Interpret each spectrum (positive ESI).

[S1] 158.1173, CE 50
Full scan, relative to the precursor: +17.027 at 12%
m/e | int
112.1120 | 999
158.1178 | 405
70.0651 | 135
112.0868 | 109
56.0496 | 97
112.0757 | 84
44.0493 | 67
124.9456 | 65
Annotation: Likely formula C8H15NO2 ([M+H]+, ion C8H16NO2+). Class: Carboxylic acids and derivatives. (p = 0.82). Retention time: 13.5 min.
Peaks:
44.0493 = C2H6N+ (C6H10O2 lost)
56.0496 = C3H6N+ (C5H10O2 lost)
70.0651 = C4H8N+ (C4H8O2 lost)
112.0757 = C6H10NO+ (C2H6O lost)
112.1120 = C7H14N+ (CH2O2 lost)
158.1178 = C8H16NO2+ precursor
Structure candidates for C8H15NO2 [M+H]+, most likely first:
2-(ethenylamino)-4-methylpentanoic acid, C=CNC(CC(C)C)C(=O)O: 18%
2-methyl-4-(2-methylpropyl)-1,3-oxazolidin-5-one, CC(C)CC1NC(C)OC1=O: 9%
2-(pentylideneamino)propanoic acid, CCCCC=NC(C)C(=O)O: 6%
C=CNC(C(=O)O)C(C)CC (in silico): 5%
something else: 62%

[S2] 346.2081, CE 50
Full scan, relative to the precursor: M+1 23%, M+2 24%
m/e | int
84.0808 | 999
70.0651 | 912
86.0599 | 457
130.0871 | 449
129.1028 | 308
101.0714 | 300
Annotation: Likely formula C14H27N5O5 ([M+H]+, ion C14H28N5O5+). Class: Polypeptides. (p = 0.96). Retention time: 13.5 min.
Peaks:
70.0651 = C4H8N+
84.0808 = C5H10N+
86.0599 = C4H8NO+
101.0714 = C4H9N2O+
129.1028 = C6H13N2O+
130.0871 = C6H12NO2+

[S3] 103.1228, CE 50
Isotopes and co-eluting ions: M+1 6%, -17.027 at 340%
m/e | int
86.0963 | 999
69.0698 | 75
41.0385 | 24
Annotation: Cadaverine, NCCCCCN; C5H14N2, [M+H]+. No standard was run. Class: Organonitrogen compounds. (p = 0.91). Retention time: 13.5 min.
Peaks:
86.0963 = C5H12N+ (NH3 lost)
Structure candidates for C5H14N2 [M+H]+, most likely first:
Cadaverine, NCCCCCN: 91%
something else: 9%

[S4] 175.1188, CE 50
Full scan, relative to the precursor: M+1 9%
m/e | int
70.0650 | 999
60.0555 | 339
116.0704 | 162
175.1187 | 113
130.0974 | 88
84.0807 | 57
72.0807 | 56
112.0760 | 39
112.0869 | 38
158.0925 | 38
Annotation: C6H14N4O2, seen as [M+H]+. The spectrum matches Arginine, N=C(N)NCCCC(N)C(=O)O (MSI level 2). (Organic acids and derivatives / Carboxylic acids and derivatives). Retention time: 13.5 min.
Peaks:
70.0650 = C4H8N+ (C2H7N3O2 lost)
72.0807 = C4H10N+ (C2H5N3O2 lost)
112.0869 = C5H10N3+ (CH5NO2 lost)
116.0704 = C5H10NO2+ (CH5N3 lost)
130.0974 = C5H12N3O+ (CH3NO lost)
158.0925 = C6H12N3O2+ (NH3 lost)
175.1187 = C6H15N4O2+ precursor

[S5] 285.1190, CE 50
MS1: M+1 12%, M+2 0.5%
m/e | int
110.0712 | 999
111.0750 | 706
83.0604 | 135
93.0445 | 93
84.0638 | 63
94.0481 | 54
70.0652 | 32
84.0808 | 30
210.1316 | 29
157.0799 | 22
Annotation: Likely formula C11H16N4O5 ([M+H]+, ion C11H17N4O5+). Class: Carboxylic acids and derivatives. (p = 0.99). Retention time: 13.5 min.
Peaks:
83.0604 = C4H7N2+
93.0445 = C5H5N2+ (C6H12N2O5 lost)
110.0712 = C5H8N3+ (C6H9NO5 lost)
Structure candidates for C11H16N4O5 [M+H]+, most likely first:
Histidylglutamic acid, NC(Cc1c[nH]cn1)C(=O)NC(CCC(=O)O)C(=O)O: 9%
gamma-Glu-His, NC(CCC(=O)NC(Cc1cnc[nH]1)C(=O)O)C(=O)O: 5%
something else: 86%

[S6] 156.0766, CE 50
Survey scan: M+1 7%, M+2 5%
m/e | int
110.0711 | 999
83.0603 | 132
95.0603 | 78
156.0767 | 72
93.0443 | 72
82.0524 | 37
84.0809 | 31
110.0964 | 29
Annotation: Level 2: histidine | C6H9N3O2 | [M+H]+ | NC(Cc1cnc[nH]1)C(=O)O. Class: Carboxylic acids and derivatives. Retention time: 13.5 min.
Peaks:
83.0603 = C4H7N2+ (C2H3NO2 lost)
93.0443 = C5H5N2+ (CH5NO2 lost)
95.0603 = C5H7N2+ (CH3NO2 lost)
110.0711 = C5H8N3+ histidine immonium
156.0767 = C6H10N3O2+ precursor

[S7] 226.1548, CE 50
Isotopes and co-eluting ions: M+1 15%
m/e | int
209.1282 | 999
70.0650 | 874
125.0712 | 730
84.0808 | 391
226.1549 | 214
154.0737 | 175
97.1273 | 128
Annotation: Likely formula C11H19N3O2 ([M+H]+, ion C11H20N3O2+). Class: Carboxylic acids and derivatives. (p = 0.82). Retention time: 13.5 min.
Peaks:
70.0650 = C4H8N+ (C7H12N2O2 lost)
84.0808 = C5H10N+ (C6H10N2O2 lost)
125.0712 = C6H9N2O+ (C5H11NO lost)
154.0737 = C7H10N2O2+•
209.1282 = C11H17N2O2+ (NH3 lost)
226.1549 = C11H20N3O2+ precursor
Structure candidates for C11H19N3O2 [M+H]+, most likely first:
NCCCCC1NC(=O)C2CCCN2C1=O: 30%
something else: 70%

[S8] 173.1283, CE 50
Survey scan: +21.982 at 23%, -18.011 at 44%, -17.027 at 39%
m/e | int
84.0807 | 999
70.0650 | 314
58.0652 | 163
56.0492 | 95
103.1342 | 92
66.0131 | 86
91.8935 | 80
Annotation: Ion formula C8H17N2O2+; adduct and structure open. Class: Carboxylic acids and derivatives. (p = 1.00). Retention time: 13.5 min.
Peaks:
56.0492 = C3H6N+ (C5H11NO2 lost)
58.0652 = C3H8N+ (C5H9NO2 lost)
70.0650 = C4H8N+ (C4H9NO2 lost)
84.0807 = C5H10N+ (C3H7NO2 lost)
Structure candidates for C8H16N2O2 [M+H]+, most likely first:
2-amino-6-(ethylideneamino)hexanoic acid, CC=NCCCCC(N)C(=O)O: 5%
6-amino-2-(ethenylamino)hexanoic acid, C=CNC(CCCCN)C(=O)O: 4%
NC(CCCCN1CC1)C(=O)O (in silico): 3%
something else: 88%

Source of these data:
MS platform: Thermo Orbitrap Exploris 240
Sample: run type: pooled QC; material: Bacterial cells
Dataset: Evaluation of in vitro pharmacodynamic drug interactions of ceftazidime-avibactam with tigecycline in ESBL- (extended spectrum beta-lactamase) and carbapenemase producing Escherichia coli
